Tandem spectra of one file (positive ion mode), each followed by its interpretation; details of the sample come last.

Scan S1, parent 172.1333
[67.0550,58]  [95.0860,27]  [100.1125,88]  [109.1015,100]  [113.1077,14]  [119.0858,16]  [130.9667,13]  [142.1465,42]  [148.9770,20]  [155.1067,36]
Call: The ion is C9H18NO2+. tR 188 s.
Fragment ions: 67.0550 C5H7+ | 95.0860 C7H11+ (loss of C2H7NO2) | 109.1015 C8H13+ (loss of CH5NO2) | 119.0858 C9H11+ (loss of 2 H2O + NH3) | 155.1067 C9H15O2+ (loss of NH3)

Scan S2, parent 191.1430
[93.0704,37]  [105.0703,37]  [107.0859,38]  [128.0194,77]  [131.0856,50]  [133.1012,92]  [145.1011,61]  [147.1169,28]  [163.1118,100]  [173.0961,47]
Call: The ion is C13H19O+. tR 194 s.
Fragment ions: 93.0704 C7H9+ (loss of C6H10O) | 105.0703 C8H9+ (loss of C5H10O) | 107.0859 C8H11+ (loss of C5H8O) | 131.0856 C10H11+ (loss of C3H8O) | 133.1012 C10H13+ (loss of C3H6O) | 145.1011 C11H13+ (loss of C2H6O) | 147.1169 C11H15+ (loss of C2H4O) | 163.1118 C11H15O+ (loss of C2H4)

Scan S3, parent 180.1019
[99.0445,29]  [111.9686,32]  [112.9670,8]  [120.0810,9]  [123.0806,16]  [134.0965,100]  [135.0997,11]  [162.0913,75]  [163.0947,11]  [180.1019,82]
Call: Ion C10H14NO2+, likely [M+H]+ of C10H13NO2; structure open. tR 197 s.
Fragment ions: 99.0445 C5H7O2+ (loss of C5H7N) | 120.0810 C8H10N+ (loss of C2H4O2) | 123.0806 C8H11O+ (loss of C2H3NO) | 134.0965 C9H12N+ (loss of CH2O2) | 162.0913 C10H12NO+ (loss of H2O) | 180.1019 C10H14NO2+ precursor

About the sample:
Organism: Homo sapiens
MS platform: Q Exactive
Study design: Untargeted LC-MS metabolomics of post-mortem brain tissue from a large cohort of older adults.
Run details: material: brain tissue
Data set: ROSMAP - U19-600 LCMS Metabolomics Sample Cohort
Tags: brain
